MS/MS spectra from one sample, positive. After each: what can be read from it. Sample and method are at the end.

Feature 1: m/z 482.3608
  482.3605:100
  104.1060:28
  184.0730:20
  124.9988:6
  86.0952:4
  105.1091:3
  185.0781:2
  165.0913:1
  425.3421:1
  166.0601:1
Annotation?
Lipid LPC O-16:0 (C24H52NO6P, [M+H]+); chains and positions are not fixed. Retention time: 6.0 min.

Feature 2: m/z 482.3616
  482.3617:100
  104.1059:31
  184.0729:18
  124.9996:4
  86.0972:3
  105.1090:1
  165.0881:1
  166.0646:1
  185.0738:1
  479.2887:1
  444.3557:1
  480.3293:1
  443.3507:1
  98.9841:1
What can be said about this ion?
Fragment formulas: 184.0729 C5H15NO4P+, 124.9996 C2H6O4P+, 104.1059 C5H14NO+. Lipid LPC O-16:0 (C24H52NO6P, [M+H]+); chains and positions are not fixed. Retention time: 6.0 min.

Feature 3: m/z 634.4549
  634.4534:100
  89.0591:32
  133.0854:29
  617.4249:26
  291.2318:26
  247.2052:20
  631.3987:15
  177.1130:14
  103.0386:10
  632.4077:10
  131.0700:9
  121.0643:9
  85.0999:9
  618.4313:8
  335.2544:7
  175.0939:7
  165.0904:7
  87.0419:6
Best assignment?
Assigned ions: 617.4249 C33H61O10+, 89.0591 C4H9O2+. [M+NH4]+ of C33H60O10: Nonoxynol-9, CCCCCCCCCc1ccc(OCCOCCOCCOCCOCCOCCOCCOCCOCCO)cc1, or an isomer much like it. Retention time: 6.4 min.
Structure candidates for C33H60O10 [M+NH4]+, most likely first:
  Nonoxynol-9, CCCCCCCCCc1ccc(OCCOCCOCCOCCOCCOCCOCCOCCOCCO)cc1 0.42
  CCCCCCC(C)(C)c1ccc(OCCOCCOCCOCCOCCOCCOCCOCCOCCO)cc1 0.08
  CCC(C)CC(C)(CC)c1ccc(OCCOCCOCCOCCOCCOCCOCCOCCOCCO)cc1 0.04
  other 0.46

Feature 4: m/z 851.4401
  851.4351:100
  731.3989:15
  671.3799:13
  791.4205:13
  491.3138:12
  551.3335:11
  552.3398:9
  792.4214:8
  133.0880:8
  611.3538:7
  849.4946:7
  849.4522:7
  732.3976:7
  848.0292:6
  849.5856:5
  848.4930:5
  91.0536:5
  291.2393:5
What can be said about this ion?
Main product ions: 611.3538 C34H52NaO8+, 551.3335 C32H48NaO6+, 491.3138 C30H44NaO4+, 91.0536 C7H7+. Ion formula C42H68NaO16+; adduct and structure open. Retention time: 6.7 min.

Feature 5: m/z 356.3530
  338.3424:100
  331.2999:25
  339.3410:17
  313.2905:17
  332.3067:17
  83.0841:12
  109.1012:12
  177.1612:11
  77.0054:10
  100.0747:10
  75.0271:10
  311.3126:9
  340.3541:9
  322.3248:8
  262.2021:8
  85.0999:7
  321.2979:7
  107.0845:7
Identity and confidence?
Assigned ions: 338.3424 C22H44NO+, 109.1012 C8H13+, 100.0747 C5H10NO+. Ion formula C22H46NO2+; adduct and structure open. Retention time: 7.1 min.

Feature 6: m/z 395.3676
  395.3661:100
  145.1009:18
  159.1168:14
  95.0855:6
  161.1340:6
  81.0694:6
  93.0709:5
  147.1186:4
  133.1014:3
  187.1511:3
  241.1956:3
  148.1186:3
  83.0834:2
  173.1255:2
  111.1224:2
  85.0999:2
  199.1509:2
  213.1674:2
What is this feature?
Ion formula C29H47+; adduct and structure open. Likely class: Steroids and steroid derivatives. Retention time: 7.1 min.

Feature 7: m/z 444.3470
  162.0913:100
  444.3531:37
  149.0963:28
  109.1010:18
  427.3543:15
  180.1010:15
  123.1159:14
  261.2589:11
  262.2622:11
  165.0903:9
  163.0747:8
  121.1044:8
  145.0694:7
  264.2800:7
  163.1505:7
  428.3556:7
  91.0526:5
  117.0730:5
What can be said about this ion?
Peaks explained: 180.1010 C10H14NO2+, 162.0913 C10H12NO+, 149.0963 C10H13O+, 109.1010 C8H13+. Ion formula C28H46NO3+; adduct and structure open. Retention time: 7.4 min.

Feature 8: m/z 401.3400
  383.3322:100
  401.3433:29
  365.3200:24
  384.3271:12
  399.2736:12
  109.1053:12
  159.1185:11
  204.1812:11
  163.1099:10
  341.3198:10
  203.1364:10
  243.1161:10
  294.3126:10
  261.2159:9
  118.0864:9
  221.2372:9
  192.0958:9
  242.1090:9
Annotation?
Assigned ions: 383.3322 C27H43O+, 365.3200 C27H41+, 341.3198 C25H41+. Ion formula C27H45O2+; adduct and structure open. Likely class: Steroids and steroid derivatives. Retention time: 7.7 min.
Structure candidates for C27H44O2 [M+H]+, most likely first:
  alfacalcidol, C=C1C(=CC=C2CCCC3(C)C2CCC3C(C)CCCC(C)C)CC(O)CC1O 0.30
  cholesta-5,7-dien-3beta,25-diol, CC(CCCC(C)(C)O)C1CCC2C3=CC=C4CC(O)CCC4(C)C3CCC21C 0.13
  cholesta-5,7-dien-3beta,4beta-diol, CC(C)CCCC(C)C1CCC2C3=CC=C4C(O)C(O)CCC4(C)C3CCC21C 0.05
  Cholesta-5,7-diene-1,3-diol, CC(C)CCCC(C)C1CCC2C3=CC=C4CC(O)CC(O)C4(C)C3CCC21C 0.04
  other 0.48

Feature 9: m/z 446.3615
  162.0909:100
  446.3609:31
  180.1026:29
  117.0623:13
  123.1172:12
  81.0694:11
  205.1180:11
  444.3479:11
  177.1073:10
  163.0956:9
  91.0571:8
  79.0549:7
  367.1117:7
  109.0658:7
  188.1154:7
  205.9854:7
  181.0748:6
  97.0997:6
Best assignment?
Fragment formulas: 180.1026 C10H14NO2+, 162.0909 C10H12NO+, 123.1172 C9H15+, 81.0694 C6H9+, 79.0549 C6H7+. Ion formula C28H48NO3+; adduct and structure open. Retention time: 7.9 min.

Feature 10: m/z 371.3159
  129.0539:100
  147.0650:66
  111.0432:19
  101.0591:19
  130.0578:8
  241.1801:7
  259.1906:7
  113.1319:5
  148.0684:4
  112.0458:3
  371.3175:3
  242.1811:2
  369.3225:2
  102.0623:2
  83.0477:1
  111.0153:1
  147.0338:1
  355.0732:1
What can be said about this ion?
Assigned ions: 147.0650 C6H11O4+, 129.0539 C6H9O3+, 111.0432 C6H7O2+, 101.0591 C5H9O2+. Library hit: Di(2-ethylhexyl) adipate; C22H42O4; [M+H]+; CCCCC(CC)COC(=O)CCCCC(=O)OCC(CC)CCCC. No standard was run, so an isomer is possible. Compound class: Fatty Acyls. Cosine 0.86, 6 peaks. Retention time: 8.3 min.

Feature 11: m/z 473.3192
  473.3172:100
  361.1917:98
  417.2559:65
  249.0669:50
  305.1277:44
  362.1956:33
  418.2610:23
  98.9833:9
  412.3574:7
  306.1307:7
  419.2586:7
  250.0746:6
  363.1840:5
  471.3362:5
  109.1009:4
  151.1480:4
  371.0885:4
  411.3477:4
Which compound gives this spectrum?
Peaks explained: 417.2559 C25H38O3P+, 361.1917 C21H30O3P+, 305.1277 C17H22O3P+, 249.0669 C13H14O3P+, 151.1480 C11H19+, 109.1009 C8H13+. Ion C29H46O3P+, likely [M+H]+ of C29H45O3P; structure open. Likely class: Benzene and substituted derivatives. Retention time: 8.4 min.
Structure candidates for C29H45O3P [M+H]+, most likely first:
  CC(C)(C)c1ccc(OP(C)(=O)Oc2ccc(C(C)(C)C)cc2C(C)(C)C)c(C(C)(C)C)c1 0.25
  bis(2,4-ditert-butylphenyl) methyl phosphite, COP(Oc1ccc(C(C)(C)C)cc1C(C)(C)C)Oc1ccc(C(C)(C)C)cc1C(C)(C)C 0.14
  Cc1cc(C(C)(C)C)c(OP(O)Oc2ccc(C(C)(C)C)cc2C(C)(C)C)c(C(C)(C)C)c1 0.11
  other 0.50

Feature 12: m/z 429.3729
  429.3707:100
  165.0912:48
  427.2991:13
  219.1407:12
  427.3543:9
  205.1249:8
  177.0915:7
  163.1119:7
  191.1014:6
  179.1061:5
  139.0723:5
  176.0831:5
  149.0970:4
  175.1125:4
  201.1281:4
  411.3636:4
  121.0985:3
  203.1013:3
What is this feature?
Peaks explained: 411.3636 C29H47O+, 201.1281 C14H17O+, 179.1061 C11H15O2+, 177.0915 C11H13O2+, 165.0912 C10H13O2+, 163.1119 C11H15O+. Ion formula C29H49O2+; adduct and structure open. Retention time: 9.1 min.

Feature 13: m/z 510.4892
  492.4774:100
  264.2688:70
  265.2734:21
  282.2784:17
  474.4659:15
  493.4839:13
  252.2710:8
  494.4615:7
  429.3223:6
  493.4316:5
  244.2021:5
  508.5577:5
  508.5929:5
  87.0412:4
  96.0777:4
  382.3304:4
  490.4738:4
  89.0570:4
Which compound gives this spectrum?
Main product ions: 492.4774 C32H62NO2+, 474.4659 C32H60NO+, 382.3304 C23H44NO3+, 282.2784 C18H36NO+, 264.2688 C18H34N+. Cer 18:1;O2/14:0, C32H63NO3, [M+H]+; ceramide by its class-specific fragments. Retention time: 9.3 min.

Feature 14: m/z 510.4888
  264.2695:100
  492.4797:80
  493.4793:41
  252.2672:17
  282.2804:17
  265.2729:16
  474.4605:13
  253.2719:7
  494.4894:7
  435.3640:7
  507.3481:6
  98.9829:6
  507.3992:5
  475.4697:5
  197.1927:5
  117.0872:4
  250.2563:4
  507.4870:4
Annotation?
Peaks explained: 264.2695 C18H34N+, 252.2672 C17H34N+. [M+H]+ of Cer 18:1;O2/14:0, C32H63NO3 (rule-based lipid annotation). Retention time: 9.3 min.

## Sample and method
Organism or sample type: Homo sapiens
Instrument: maXis impact HD
This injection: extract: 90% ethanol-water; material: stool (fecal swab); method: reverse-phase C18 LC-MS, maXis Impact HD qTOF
Project: American Gut Phase 1 - Metabolomics
